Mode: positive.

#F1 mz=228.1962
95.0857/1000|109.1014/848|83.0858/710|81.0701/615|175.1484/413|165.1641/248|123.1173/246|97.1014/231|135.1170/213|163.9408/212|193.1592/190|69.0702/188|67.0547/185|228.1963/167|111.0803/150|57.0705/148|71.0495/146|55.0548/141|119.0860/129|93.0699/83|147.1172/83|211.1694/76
The ion is C13H26NO2+. Likely class: Fatty Acyls. Eluted at 3.1 min.
Annotated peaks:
  228.1963: C13H26NO2+ precursor
  211.1694: C13H23O2+
  193.1592: C13H21O+
  175.1484: C13H19+
  165.1641: C12H21+
  147.1172: C11H15+
  135.1170: C10H15+
  123.1173: C9H15+
  119.0860: C9H11+
  111.0803: C7H11O+
  109.1014: C8H13+
  97.1014: C7H13+
  95.0857: C7H11+
  93.0699: C7H9+
  83.0858: C6H11+
  81.0701: C6H9+
  71.0495: C4H7O+
  69.0702: C5H9+
  67.0547: C5H7+
  57.0705: C4H9+
  55.0548: C4H7+

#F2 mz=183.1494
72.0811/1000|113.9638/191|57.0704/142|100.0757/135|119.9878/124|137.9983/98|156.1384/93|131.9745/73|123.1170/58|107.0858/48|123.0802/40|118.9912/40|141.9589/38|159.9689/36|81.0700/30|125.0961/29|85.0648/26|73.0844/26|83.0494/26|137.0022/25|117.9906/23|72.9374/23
Likely formula C10H18N2O ([M+H]+, ion C10H19N2O+). Eluted at 2.9 min.
Annotated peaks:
  156.1384: C9H18NO+
  123.1170: C9H15+
  123.0802: C8H11O+
  107.0858: C8H11+
  100.0757: C5H10NO+
  72.0811: C4H10N+
  57.0704: C4H9+

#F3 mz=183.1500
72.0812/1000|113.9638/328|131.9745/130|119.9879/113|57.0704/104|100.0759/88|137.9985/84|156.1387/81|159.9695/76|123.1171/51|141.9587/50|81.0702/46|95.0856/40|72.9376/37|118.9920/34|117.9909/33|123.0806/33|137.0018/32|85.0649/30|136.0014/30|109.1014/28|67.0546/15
Likely formula C10H18N2O ([M+H]+, ion C10H19N2O+). Eluted at 3.2 min.
Annotated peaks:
  156.1387: C9H18NO+
  123.1171: C9H15+
  100.0759: C5H10NO+
  95.0856: C7H11+
  81.0702: C6H9+
  72.0812: C4H10N+
  57.0704: C4H9+

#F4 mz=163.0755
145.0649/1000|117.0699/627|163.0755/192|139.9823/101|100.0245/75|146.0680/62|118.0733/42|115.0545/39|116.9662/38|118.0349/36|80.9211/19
Likely formula C10H10O2 ([M+H]+, ion C10H11O2+). Eluted at 2.9 min.
Annotated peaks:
  163.0755: C10H11O2+ precursor
  145.0649: C10H9O+
  117.0699: C9H9+

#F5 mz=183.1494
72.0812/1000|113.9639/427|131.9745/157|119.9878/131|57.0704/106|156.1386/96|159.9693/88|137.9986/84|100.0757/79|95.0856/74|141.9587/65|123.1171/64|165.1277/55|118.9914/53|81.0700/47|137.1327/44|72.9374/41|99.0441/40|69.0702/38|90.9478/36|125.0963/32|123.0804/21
Likely formula C10H18N2O ([M+H]+, ion C10H19N2O+). Eluted at 3.4 min.
Annotated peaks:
  156.1386: C9H18NO+
  123.1171: C9H15+
  100.0757: C5H10NO+
  95.0856: C7H11+
  81.0700: C6H9+
  72.0812: C4H10N+
  57.0704: C4H9+

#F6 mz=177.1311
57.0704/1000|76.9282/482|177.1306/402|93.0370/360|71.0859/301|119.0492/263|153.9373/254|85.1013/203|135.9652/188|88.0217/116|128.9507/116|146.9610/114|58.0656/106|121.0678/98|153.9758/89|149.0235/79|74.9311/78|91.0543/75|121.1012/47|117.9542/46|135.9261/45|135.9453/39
Likely formula C9H20OS ([M+H]+, ion C9H21OS+). Eluted at 2.9 min.
Annotated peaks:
  177.1306: C9H21OS+ precursor
  121.0678: C5H13OS+
  93.0370: C3H9OS+
  85.1013: C6H13+
  71.0859: C5H11+
  57.0704: C4H9+

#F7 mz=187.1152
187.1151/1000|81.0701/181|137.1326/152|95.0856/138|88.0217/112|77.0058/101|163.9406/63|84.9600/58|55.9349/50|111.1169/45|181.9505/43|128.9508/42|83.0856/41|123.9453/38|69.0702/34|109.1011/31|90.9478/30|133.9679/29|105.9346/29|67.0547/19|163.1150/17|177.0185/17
The ion is C10H19OS+. Eluted at 2.6 min.
Annotated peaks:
  187.1151: C10H19OS+ precursor
  137.1326: C10H17+
  111.1169: C8H15+
  109.1011: C8H13+
  95.0856: C7H11+
  83.0856: C6H11+
  81.0701: C6H9+
  77.0058: C2H5OS+
  69.0702: C5H9+
  67.0547: C5H7+

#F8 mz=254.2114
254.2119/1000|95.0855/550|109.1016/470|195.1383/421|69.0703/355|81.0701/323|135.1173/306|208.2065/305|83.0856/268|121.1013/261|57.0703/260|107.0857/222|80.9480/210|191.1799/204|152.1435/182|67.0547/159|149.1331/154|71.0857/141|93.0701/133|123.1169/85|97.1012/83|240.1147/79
The ion is C15H28NO2+. Eluted at 3.5 min.
Annotated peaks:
  254.2119: C15H28NO2+ precursor
  208.2065: C14H26N+
  195.1383: C12H19O2+
  191.1799: C14H23+
  152.1435: C10H18N+
  149.1331: C11H17+
  135.1173: C10H15+
  123.1169: C9H15+
  121.1013: C9H13+
  109.1016: C8H13+
  107.0857: C8H11+
  97.1012: C7H13+
  95.0855: C7H11+
  93.0701: C7H9+
  83.0856: C6H11+
  81.0701: C6H9+
  71.0857: C5H11+
  69.0703: C5H9+
  67.0547: C5H7+
  57.0703: C4H9+

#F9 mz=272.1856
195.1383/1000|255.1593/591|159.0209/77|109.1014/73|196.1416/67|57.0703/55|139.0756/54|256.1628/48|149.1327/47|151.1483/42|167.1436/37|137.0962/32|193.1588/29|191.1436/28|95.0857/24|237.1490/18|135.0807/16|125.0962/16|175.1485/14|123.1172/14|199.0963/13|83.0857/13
The ion is C14H26NO4+. Eluted at 3.4 min.
Annotated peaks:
  255.1593: C14H23O4+
  195.1383: C12H19O2+
  151.1483: C11H19+
  149.1327: C11H17+
  139.0756: C8H11O2+
  109.1014: C8H13+
  57.0703: C4H9+

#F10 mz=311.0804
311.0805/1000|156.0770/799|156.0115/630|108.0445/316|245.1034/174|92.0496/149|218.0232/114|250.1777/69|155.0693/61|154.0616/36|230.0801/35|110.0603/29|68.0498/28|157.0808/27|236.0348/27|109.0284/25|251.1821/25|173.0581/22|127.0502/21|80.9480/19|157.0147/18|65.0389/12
Neutral formula C12H14N4O4S ([M+H]+); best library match Sulfadimethoxine, SMILES COc1cc(NS(=O)(=O)c2ccc(N)cc2)nc(OC)n1. The isomer Sulfadoxine (COc1ncnc(NS(=O)(=O)c2ccc(N)cc2)c1OC) fits about as well. (Benzenoids / Benzene and substituted derivatives). Eluted at 2.6 min.
Annotated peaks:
  311.0805: C12H15N4O4S+ precursor
  245.1034: C12H13N4O2+
  218.0232: C6H8N3O4S+
  156.0770: C6H10N3O2+
  156.0115: C6H6NO2S+
  154.0616: C6H8N3O2+
  127.0502: C5H7N2O2+
  110.0603: C6H8NO+
  108.0445: C6H6NO+
  92.0496: C6H6N+
  65.0389: C5H5+

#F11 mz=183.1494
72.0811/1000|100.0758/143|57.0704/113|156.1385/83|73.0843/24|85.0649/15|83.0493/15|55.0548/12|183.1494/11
The ion is C10H19N2O+. Eluted at 2.5 min.
Annotated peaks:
  183.1494: C10H19N2O+ precursor
  156.1385: C9H18NO+
  100.0758: C5H10NO+
  72.0811: C4H10N+
  57.0704: C4H9+

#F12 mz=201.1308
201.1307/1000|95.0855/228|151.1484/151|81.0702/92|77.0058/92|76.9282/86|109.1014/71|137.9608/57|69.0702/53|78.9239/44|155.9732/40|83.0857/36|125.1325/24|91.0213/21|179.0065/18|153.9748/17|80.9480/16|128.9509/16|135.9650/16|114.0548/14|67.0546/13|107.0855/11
The ion is C11H21OS+. Eluted at 2.9 min.
Annotated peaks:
  201.1307: C11H21OS+ precursor
  151.1484: C11H19+
  125.1325: C9H17+
  109.1014: C8H13+
  107.0855: C8H11+
  95.0855: C7H11+
  91.0213: C3H7OS+
  83.0857: C6H11+
  81.0702: C6H9+
  77.0058: C2H5OS+
  69.0702: C5H9+
  67.0546: C5H7+

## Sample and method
Source given for the study: environmental samples
Mass spectrometer: Q Exactive
Preparation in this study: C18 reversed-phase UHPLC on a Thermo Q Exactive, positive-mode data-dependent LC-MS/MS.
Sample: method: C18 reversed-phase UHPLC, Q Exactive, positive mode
Data set: EMP 500 Metabolomics
